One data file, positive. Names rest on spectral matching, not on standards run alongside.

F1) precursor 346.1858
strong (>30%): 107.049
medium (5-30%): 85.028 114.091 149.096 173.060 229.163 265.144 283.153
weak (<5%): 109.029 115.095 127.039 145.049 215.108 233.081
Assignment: Composition C16H28NO7+; not identified further. Likely class: Fatty Acyls. RT 2.5 min.
Peaks:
  283.153 C15H23O5+ (CH5NO2 lost)
  265.144 C15H21O4+ (CH7NO3 lost)
  233.081 C13H13O4+
  173.060 C11H9O2+
  149.096 C10H13O+
  107.049 C7H7O+
  85.028 C4H5O2+

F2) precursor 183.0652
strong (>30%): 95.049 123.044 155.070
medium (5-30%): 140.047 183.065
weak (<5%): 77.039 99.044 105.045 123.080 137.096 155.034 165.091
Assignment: Likely formula C9H10O4 ([M+H]+, ion C9H11O4+). RT 2.6 min.
Structure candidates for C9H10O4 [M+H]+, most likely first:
  Syringaldehyde, COc1cc(C=O)cc(OC)c1O 0.28
  5-hydroxy-2,4-dimethoxybenzaldehyde, COc1cc(OC)c(C=O)cc1O 0.03
  4-hydroxy-2,5-dimethoxybenzaldehyde, COc1cc(C=O)c(OC)cc1O 0.03
  not listed 0.66
Peaks:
  183.065 C9H11O4+ (precursor)
  155.070 C8H11O3+ (CO lost)
  140.047 C7H8O3+•
  123.044 C7H7O2+ (C2H4O2 lost)
  99.044 C5H7O2+ (C4H4O2 lost)
  95.049 C6H7O+ (C3H4O3 lost)

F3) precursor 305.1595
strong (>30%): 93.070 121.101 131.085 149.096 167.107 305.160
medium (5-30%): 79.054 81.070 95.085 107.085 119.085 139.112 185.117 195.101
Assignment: Likely formula C14H24O7 ([M+H]+, ion C14H25O7+). RT 2.6 min.
Peaks:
  305.160 C14H25O7+ (precursor)
  195.101 C11H15O3+
  185.117 C10H17O3+
  167.107 C10H15O2+
  149.096 C10H13O+
  139.112 C9H15O+
  131.085 C10H11+
  121.101 C9H13+
  119.085 C9H11+
  107.085 C8H11+
  95.085 C7H11+
  93.070 C7H9+
  81.070 C6H9+
  79.054 C6H7+

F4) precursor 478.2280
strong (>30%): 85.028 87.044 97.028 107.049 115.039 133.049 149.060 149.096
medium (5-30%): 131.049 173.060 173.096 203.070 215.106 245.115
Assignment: C21H32O11, [M+NH4]+, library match (level 2). SMILES CC(CCc1ccc(O)cc1)OC1OC(COC2OCC(O)(CO)C2O)C(O)C(O)C1O No standard was run, so an isomer is possible. (Fatty Acyls). RT 2.6 min.
Peaks:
  215.106 C14H15O2+
  203.070 C12H11O3+
  173.096 C12H13O+
  173.060 C11H9O2+
  149.096 C10H13O+
  149.060 C9H9O2+
  133.049 C5H9O4+
  131.049 C9H7O+
  115.039 C5H7O3+
  107.049 C7H7O+
  97.028 C5H5O2+
  87.044 C4H7O2+
  85.028 C4H5O2+

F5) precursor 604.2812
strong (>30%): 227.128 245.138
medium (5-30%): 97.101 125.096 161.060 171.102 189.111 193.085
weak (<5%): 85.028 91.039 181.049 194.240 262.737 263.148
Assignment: Likely formula C24H42O16 ([M+NH4]+, ion C24H46NO16+). RT 2.6 min.
Peaks:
  263.148 C12H23O6+
  245.138 C12H21O5+
  227.128 C12H19O4+
  193.085 C11H13O3+
  189.111 C9H17O4+
  181.049 C9H9O4+
  171.102 C9H15O3+
  161.060 C10H9O2+
  97.101 C7H13+
  91.039 C3H7O3+
  85.028 C4H5O2+

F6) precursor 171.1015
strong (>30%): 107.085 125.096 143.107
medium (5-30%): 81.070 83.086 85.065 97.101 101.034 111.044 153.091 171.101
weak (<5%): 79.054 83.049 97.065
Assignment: Composition C9H15O3+; not identified further. RT 2.6 min.
Peaks:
  171.101 C9H15O3+ (precursor)
  153.091 C9H13O2+ (H2O lost)
  143.107 C8H15O2+ (CO lost)
  111.044 C6H7O2+ (C3H8O lost)
  107.085 C8H11+ (CH2O2 + H2O lost)
  97.101 C7H13+ (C2H2O3 lost)
  85.065 C5H9O+ (C4H6O2 lost)
  83.086 C6H11+ (C3H4O3 lost)
  81.070 C6H9+ (C3H6O3 lost)
  79.054 C6H7+ (C3H8O3 lost)

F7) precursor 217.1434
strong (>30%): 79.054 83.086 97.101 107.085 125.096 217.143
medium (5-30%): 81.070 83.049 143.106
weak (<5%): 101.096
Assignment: Composition C11H21O4+; not identified further. RT 2.6 min.
Peaks:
  217.143 C11H21O4+ (precursor)
  143.106 C8H15O2+ (C3H6O2 lost)
  107.085 C8H11+
  97.101 C7H13+
  83.086 C6H11+
  83.049 C5H7O+
  81.070 C6H9+
  79.054 C6H7+

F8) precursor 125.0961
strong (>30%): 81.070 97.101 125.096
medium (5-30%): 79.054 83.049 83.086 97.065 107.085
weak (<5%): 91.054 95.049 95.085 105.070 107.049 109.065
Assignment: Composition C8H13O+; not identified further. Likely class: Organooxygen compounds. Possibly formed in the source. RT 2.7 min.
Peaks:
  109.065 C7H9O+ (CH4 lost)
  107.085 C8H11+ (H2O lost)
  97.101 C7H13+ (CO lost)
  97.065 C6H9O+ (C2H4 lost)
  95.085 C7H11+ (CH2O lost)
  91.054 C7H7+ (CH6O lost)
  83.086 C6H11+ (C2H2O lost)
  83.049 C5H7O+ (C3H6 lost)
  81.070 C6H9+ (C2H4O lost)
  79.054 C6H7+ (C2H6O lost)

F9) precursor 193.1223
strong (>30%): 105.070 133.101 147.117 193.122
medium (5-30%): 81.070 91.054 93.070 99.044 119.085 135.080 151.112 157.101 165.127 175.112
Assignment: Composition C12H17O2+; not identified further. Possibly formed in the source. RT 2.7 min.
Peaks:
  193.122 C12H17O2+ (precursor)
  175.112 C12H15O+ (H2O lost)
  165.127 C11H17O+ (CO lost)
  157.101 C12H13+ (2 H2O lost)
  151.112 C10H15O+ (C2H2O lost)
  147.117 C11H15+ (CH2O2 lost)
  135.080 C9H11O+ (C3H6O lost)
  133.101 C10H13+ (C2H4O2 lost)
  119.085 C9H11+ (C3H6O2 lost)
  105.070 C8H9+ (C4H8O2 lost)
  99.044 C5H7O2+ (C7H10 lost)
  93.070 C7H9+
  91.054 C7H7+
  81.070 C6H9+

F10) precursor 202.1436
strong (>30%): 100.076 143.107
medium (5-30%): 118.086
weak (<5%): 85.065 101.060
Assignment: Composition C10H20NO3+; not identified further. RT 2.7 min.
Peaks:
  143.107 C8H15O2+ (C2H5NO lost)
  118.086 C5H12NO2+ (C5H8O lost)
  101.060 C5H9O2+
  100.076 C5H10NO+

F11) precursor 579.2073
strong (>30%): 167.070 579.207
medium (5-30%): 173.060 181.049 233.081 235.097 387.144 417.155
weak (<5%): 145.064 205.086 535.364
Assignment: Composition C28H35O13+; not identified further. Likely class: Lignan glycosides. RT 2.7 min.
Peaks:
  579.207 C28H35O13+ (precursor)
  417.155 C22H25O8+
  387.144 C21H23O7+
  235.097 C13H15O4+
  233.081 C13H13O4+
  205.086 C12H13O3+
  181.049 C9H9O4+
  173.060 C11H9O2+
  167.070 C9H11O3+
  145.064 C10H9O+

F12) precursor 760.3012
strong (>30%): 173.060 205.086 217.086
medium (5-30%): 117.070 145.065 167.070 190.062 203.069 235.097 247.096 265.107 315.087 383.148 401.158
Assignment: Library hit: Eleutheroside E; C34H46O18; [M+NH4]+; COc1cc(C2OCC3C(c4cc(OC)c(OC5OC(CO)C(O)C(O)C5O)c(OC)c4)OCC23)cc(OC)c1OC1OC(CO)C(O)C(O)C1O. Stereochemistry is not determined. Class: Lignan glycosides. RT 2.7 min.
Peaks:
  401.158 C22H25O7+
  383.148 C22H23O6+
  265.107 C14H17O5+
  247.096 C14H15O4+
  235.097 C13H15O4+
  217.086 C13H13O3+
  205.086 C12H13O3+
  203.069 C12H11O3+
  190.062 C11H10O3+•
  173.060 C11H9O2+
  167.070 C9H11O3+

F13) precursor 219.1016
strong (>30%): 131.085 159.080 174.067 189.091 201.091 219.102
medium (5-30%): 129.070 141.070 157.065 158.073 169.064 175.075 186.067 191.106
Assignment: Composition C13H15O3+; not identified further. RT 2.7 min.
Peaks:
  219.102 C13H15O3+ (precursor)
  201.091 C13H13O2+ (H2O lost)
  191.106 C12H15O2+ (CO lost)
  189.091 C12H13O2+ (CH2O lost)
  186.067 C12H10O2+•
  175.075 C11H11O2+ (C2H4O lost)
  174.067 C11H10O2+•
  169.064 C12H9O+ (CH6O2 lost)
  159.080 C11H11O+ (C2H4O2 lost)
  157.065 C11H9O+ (C2H6O2 lost)
  141.070 C11H9+ (C2H6O3 lost)
  131.085 C10H11+ (C3H4O3 lost)
  129.070 C10H9+ (C3H6O3 lost)

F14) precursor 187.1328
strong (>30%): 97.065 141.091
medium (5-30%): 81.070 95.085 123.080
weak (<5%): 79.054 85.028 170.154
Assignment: Likely formula C10H18O3 ([M+H]+, ion C10H19O3+). RT 2.7 min.
Structure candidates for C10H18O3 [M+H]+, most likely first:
  ethyl 3-(oxan-3-yl)propanoate, CCOC(=O)CCC1CCCOC1 0.09
  ethyl 2-(2-methyloxan-4-yl)acetate, CCOC(=O)CC1CCOC(C)C1 0.04
  not listed 0.87
Peaks:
  141.091 C8H13O2+ (C2H6O lost)
  123.080 C8H11O+ (C2H8O2 lost)
  97.065 C6H9O+ (C4H10O2 lost)
  95.085 C7H11+ (C3H8O3 lost)
  81.070 C6H9+

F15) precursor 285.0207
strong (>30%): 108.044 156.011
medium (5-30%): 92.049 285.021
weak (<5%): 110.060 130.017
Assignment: Level 2: Sulfachloropyridazine | C10H9ClN4O2S | [M+H]+ | Nc1ccc(S(=O)(=O)Nc2ccc(Cl)nn2)cc1. (Benzene and substituted derivatives). RT 2.7 min.
Peaks:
  285.021 C10H10ClN4O2S+ (precursor)
  156.011 C6H6NO2S+ (piece *S(=O)(=O)c1ccc(N)cc1)
  130.017 C4H5ClN3+ (piece *Nc1ccc(Cl)nn1)
  110.060 C6H8NO+
  108.044 C6H6NO+
  92.049 C6H6N+ (piece *c1ccc(N)cc1)

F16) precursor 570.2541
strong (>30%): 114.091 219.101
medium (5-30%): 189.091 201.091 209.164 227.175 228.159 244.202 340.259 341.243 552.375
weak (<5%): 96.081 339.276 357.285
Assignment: Composition C27H40NO12+; not identified further. Likely class: Lignan glycosides. RT 2.7 min.
Peaks:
  228.159 C12H22NO3+
  219.101 C13H15O3+
  201.091 C13H13O2+
  189.091 C12H13O2+

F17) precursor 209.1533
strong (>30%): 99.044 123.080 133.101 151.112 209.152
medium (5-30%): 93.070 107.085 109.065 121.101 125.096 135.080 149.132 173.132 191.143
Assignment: Composition C13H21O2+; not identified further. RT 2.8 min.
Peaks:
  209.152 C13H21O2+ (precursor)
  191.143 C13H19O+ (H2O lost)
  173.132 C13H17+ (2 H2O lost)
  151.112 C10H15O+ (C3H6O lost)
  149.132 C11H17+ (C2H4O2 lost)
  135.080 C9H11O+ (C4H10O lost)
  133.101 C10H13+ (C3H8O2 lost)
  123.080 C8H11O+ (C5H10O lost)
  121.101 C9H13+ (C4H8O2 lost)
  109.065 C7H9O+
  107.085 C8H11+
  99.044 C5H7O2+
  93.070 C7H9+

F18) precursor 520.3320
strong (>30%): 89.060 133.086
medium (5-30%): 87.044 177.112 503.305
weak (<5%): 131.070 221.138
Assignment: C22H46O12, seen as [M+NH4]+. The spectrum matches undecaethylene glycol, OCCOCCOCCOCCOCCOCCOCCOCCOCCOCCOCCO (MSI level 2). Class: Organooxygen compounds. RT 2.8 min.
Peaks:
  503.305 C22H47O12+ (NH3 lost)
  221.138 C10H21O5+ (piece *CCOCCOCCOCCOCCO)
  177.112 C8H17O4+ (piece *CCOCCOCCOCCO)
  133.086 C6H13O3+ (piece *CCOCCOCCO)
  131.070 C6H11O3+
  89.060 C4H9O2+ (piece *CCOCCO)
  87.044 C4H7O2+

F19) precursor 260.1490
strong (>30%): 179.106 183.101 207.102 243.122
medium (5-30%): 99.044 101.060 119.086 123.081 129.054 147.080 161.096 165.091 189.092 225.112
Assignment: Likely formula C12H18O5 ([M+NH4]+, ion C12H22NO5+). RT 2.8 min.
Structure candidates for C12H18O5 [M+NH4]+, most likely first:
  O=C(O)CC1CCC2OC3CC2(CCC3O)O1 0.09
  8-hydroxy-2,7-dimethyldeca-2,4-dienedioic acid, CC(=CC=CCC(C)C(O)CC(=O)O)C(=O)O 0.04
  not listed 0.87
Peaks:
  243.122 C12H19O5+ (NH3 lost)
  225.112 C12H17O4+ (H2O + NH3 lost)
  207.102 C12H15O3+ (2 H2O + NH3 lost)
  189.092 C12H13O2+ (H9NO3 lost)
  183.101 C10H15O3+ (C2H7NO2 lost)
  179.106 C11H15O2+ (CH7NO3 lost)
  165.091 C10H13O2+ (C2H9NO3 lost)
  161.096 C11H13O+ (CH9NO4 lost)
  147.080 C10H11O+
  129.054 C6H9O3+
  123.081 C8H11O+
  119.086 C9H11+
  101.060 C5H9O2+
  99.044 C5H7O2+

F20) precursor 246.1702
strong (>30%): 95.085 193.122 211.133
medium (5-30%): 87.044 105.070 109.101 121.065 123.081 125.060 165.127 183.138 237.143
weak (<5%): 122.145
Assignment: Composition C12H24NO4+; not identified further. RT 2.8 min.
Peaks:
  211.133 C12H19O3+ (H2O + NH3 lost)
  193.122 C12H17O2+ (2 H2O + NH3 lost)
  183.138 C11H19O2+ (CH5NO2 lost)
  165.127 C11H17O+ (CH7NO3 lost)
  125.060 C7H9O2+
  123.081 C8H11O+
  121.065 C8H9O+
  109.101 C8H13+
  105.070 C8H9+
  95.085 C7H11+
  87.044 C4H7O2+

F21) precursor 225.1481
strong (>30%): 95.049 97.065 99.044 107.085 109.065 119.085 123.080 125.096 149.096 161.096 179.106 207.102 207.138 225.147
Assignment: Composition C13H21O3+; not identified further. RT 2.8 min.
Peaks:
  225.147 C13H21O3+ (precursor)
  207.138 C13H19O2+ (H2O lost)
  179.106 C11H15O2+ (C2H6O lost)
  161.096 C11H13O+ (C2H8O2 lost)
  149.096 C10H13O+ (C3H8O2 lost)
  123.080 C8H11O+
  119.085 C9H11+
  109.065 C7H9O+
  107.085 C8H11+
  99.044 C5H7O2+
  97.065 C6H9O+
  95.049 C6H7O+

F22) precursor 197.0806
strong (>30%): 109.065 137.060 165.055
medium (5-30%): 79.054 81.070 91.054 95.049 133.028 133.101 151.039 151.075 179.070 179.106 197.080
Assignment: Composition C10H13O4+; not identified further. RT 2.8 min.
Peaks:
  197.080 C10H13O4+ (precursor)
  179.070 C10H11O3+ (H2O lost)
  165.055 C9H9O3+ (CH4O lost)
  151.075 C9H11O2+ (CH2O2 lost)
  151.039 C8H7O3+ (C2H6O lost)
  137.060 C8H9O2+ (C2H4O2 lost)
  133.028 C8H5O2+ (C2H8O2 lost)
  109.065 C7H9O+ (C3H4O3 lost)
  95.049 C6H7O+
  91.054 C7H7+
  81.070 C6H9+
  79.054 C6H7+

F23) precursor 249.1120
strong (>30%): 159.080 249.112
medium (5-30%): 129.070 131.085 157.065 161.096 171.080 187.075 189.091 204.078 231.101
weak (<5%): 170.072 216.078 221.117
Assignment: Composition C14H17O4+; not identified further. RT 2.9 min.
Peaks:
  249.112 C14H17O4+ (precursor)
  231.101 C14H15O3+ (H2O lost)
  221.117 C13H17O3+ (CO lost)
  216.078 C13H12O3+•
  204.078 C12H12O3+•
  189.091 C12H13O2+ (C2H4O2 lost)
  187.075 C12H11O2+ (C2H6O2 lost)
  171.080 C12H11O+ (C2H6O3 lost)
  170.072 C12H10O+•
  161.096 C11H13O+ (C3H4O3 lost)
  159.080 C11H11O+ (C3H6O3 lost)
  157.065 C11H9O+ (C3H8O3 lost)
  131.085 C10H11+
  129.070 C10H9+

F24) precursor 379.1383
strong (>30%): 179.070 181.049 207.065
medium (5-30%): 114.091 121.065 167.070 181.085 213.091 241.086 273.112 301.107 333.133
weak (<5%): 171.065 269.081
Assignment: Composition C19H23O8+; not identified further. RT 2.9 min.
Peaks:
  333.133 C18H21O6+ (CH2O2 lost)
  301.107 C17H17O5+ (C2H6O3 lost)
  273.112 C16H17O4+
  269.081 C16H13O4+
  241.086 C15H13O3+
  213.091 C14H13O2+
  207.065 C11H11O4+
  181.049 C9H9O4+
  179.070 C10H11O3+
  171.065 C8H11O4+
  167.070 C9H11O3+
  121.065 C8H9O+

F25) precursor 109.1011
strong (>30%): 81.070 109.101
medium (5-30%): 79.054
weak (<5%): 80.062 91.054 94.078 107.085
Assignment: Composition C8H13+; not identified further. RT 2.9 min.
Peaks:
  109.101 C8H13+ (precursor)
  81.070 C6H9+ (C2H4 lost)
  79.054 C6H7+ (C2H6 lost)

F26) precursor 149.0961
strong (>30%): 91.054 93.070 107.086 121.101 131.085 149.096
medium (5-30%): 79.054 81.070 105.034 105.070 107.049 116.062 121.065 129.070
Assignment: Composition C10H13O+; not identified further. RT 3.0 min.
Peaks:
  149.096 C10H13O+ (precursor)
  131.085 C10H11+ (H2O lost)
  121.101 C9H13+ (CO lost)
  121.065 C8H9O+ (C2H4 lost)
  107.086 C8H11+ (C2H2O lost)
  107.049 C7H7O+ (C3H6 lost)
  105.070 C8H9+ (C2H4O lost)
  105.034 C7H5O+ (C3H8 lost)
  93.070 C7H9+ (C3H4O lost)
  91.054 C7H7+ (C3H6O lost)
  81.070 C6H9+ (C4H4O lost)
  79.054 C6H7+ (C4H6O lost)

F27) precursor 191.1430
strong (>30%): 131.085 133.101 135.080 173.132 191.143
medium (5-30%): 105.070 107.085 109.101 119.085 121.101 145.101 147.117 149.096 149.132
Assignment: Composition C13H19O+; not identified further. RT 3.0 min.
Peaks:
  191.143 C13H19O+ (precursor)
  173.132 C13H17+ (H2O lost)
  149.132 C11H17+ (C2H2O lost)
  149.096 C10H13O+ (C3H6 lost)
  147.117 C11H15+ (C2H4O lost)
  145.101 C11H13+ (C2H6O lost)
  135.080 C9H11O+ (C4H8 lost)
  133.101 C10H13+ (C3H6O lost)
  131.085 C10H11+ (C3H8O lost)
  121.101 C9H13+ (C4H6O lost)
  119.085 C9H11+ (C4H8O lost)
  109.101 C8H13+ (C5H6O lost)
  107.085 C8H11+ (C5H8O lost)
  105.070 C8H9+ (C5H10O lost)

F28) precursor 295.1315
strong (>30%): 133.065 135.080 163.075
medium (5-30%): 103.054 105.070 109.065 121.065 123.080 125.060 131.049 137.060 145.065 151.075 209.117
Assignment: Composition C19H19O3+; not identified further. RT 3.0 min.
Peaks:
  163.075 C10H11O2+
  151.075 C9H11O2+
  145.065 C10H9O+
  137.060 C8H9O2+
  135.080 C9H11O+
  133.065 C9H9O+
  131.049 C9H7O+
  125.060 C7H9O2+
  123.080 C8H11O+
  121.065 C8H9O+
  109.065 C7H9O+
  105.070 C8H9+
  103.054 C8H7+

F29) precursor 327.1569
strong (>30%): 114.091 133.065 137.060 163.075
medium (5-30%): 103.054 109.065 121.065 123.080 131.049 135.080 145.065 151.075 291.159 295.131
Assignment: Composition C20H23O4+; not identified further. RT 3.0 min.
Structure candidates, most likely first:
  Secoisolariciresinol, COc1cc(CC(CO)C(CO)Cc2ccc(O)c(OC)c2)ccc1O as [M+H-2H2O]+ 0.30
  COc1ccc2c(c1)CC(C1COc3ccc(OC)cc3C1)CO2 as [M+H]+ 0.03
  not listed 0.67
Peaks:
  163.075 C10H11O2+
  151.075 C9H11O2+
  145.065 C10H9O+
  137.060 C8H9O2+
  135.080 C9H11O+
  133.065 C9H9O+
  131.049 C9H7O+
  123.080 C8H11O+
  121.065 C8H9O+
  109.065 C7H9O+
  103.054 C8H7+

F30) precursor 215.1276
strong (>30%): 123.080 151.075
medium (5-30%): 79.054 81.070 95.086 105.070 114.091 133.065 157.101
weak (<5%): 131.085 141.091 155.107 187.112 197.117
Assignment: Composition C11H19O4+; not identified further. RT 3.0 min.
Peaks:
  197.117 C11H17O3+ (H2O lost)
  155.107 C9H15O2+ (C2H4O2 lost)
  151.075 C9H11O2+ (C2H8O2 lost)
  141.091 C8H13O2+ (C3H6O2 lost)
  133.065 C9H9O+ (C2H10O3 lost)
  131.085 C10H11+ (CH8O4 lost)
  123.080 C8H11O+ (C3H8O3 lost)
  105.070 C8H9+
  95.086 C7H11+
  81.070 C6H9+
  79.054 C6H7+

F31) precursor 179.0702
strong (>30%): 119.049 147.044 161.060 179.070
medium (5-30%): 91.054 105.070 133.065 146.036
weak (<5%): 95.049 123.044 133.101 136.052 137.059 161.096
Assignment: [M+H]+ of Coniferyl aldehyde (C10H10O3); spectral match. c1(C=CC=O)ccc(O)c(OC)c1. Class: Benzenoids > Phenols. RT 3.0 min.
Peaks:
  179.070 C10H11O3+ (precursor)
  161.060 C10H9O2+ (H2O lost)
  147.044 C9H7O2+ coumaroyl acylium
  137.059 C8H9O2+ (C2H2O lost)
  133.065 C9H9O+ (CH2O2 lost)
  123.044 C7H7O2+ (piece *c1ccc(O)c(OC)c1)
  119.049 C8H7O+ (C2H4O2 lost)
  105.070 C8H9+ (C2H2O3 lost)
  95.049 C6H7O+ (C4H4O2 lost)
  91.054 C7H7+ benzyl/tropylium

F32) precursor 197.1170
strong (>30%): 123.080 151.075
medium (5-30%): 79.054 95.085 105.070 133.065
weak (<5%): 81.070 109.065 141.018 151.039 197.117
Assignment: Composition C11H17O3+; not identified further. RT 3.0 min.
Peaks:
  197.117 C11H17O3+ (precursor)
  151.075 C9H11O2+ (C2H6O lost)
  133.065 C9H9O+ (C2H8O2 lost)
  123.080 C8H11O+ (C3H6O2 lost)
  105.070 C8H9+ (C3H8O3 lost)
  95.085 C7H11+
  79.054 C6H7+

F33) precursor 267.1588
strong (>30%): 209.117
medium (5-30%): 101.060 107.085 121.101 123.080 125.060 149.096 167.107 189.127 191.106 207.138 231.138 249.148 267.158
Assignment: Composition C15H23O4+; not identified further. RT 3.0 min.
Peaks:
  267.158 C15H23O4+ (precursor)
  249.148 C15H21O3+ (H2O lost)
  231.138 C15H19O2+ (2 H2O lost)
  209.117 C12H17O3+ (C3H6O lost)
  207.138 C13H19O2+ (C2H4O2 lost)
  191.106 C12H15O2+ (C3H8O2 lost)
  189.127 C13H17O+ (C2H6O3 lost)
  167.107 C10H15O2+
  149.096 C10H13O+
  125.060 C7H9O2+
  123.080 C8H11O+
  121.101 C9H13+
  107.085 C8H11+
  101.060 C5H9O2+

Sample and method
Organism listed for the study: Homo sapiens
Acquired on: Q Exactive
This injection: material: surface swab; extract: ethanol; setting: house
Dataset: Homechem LCMS data
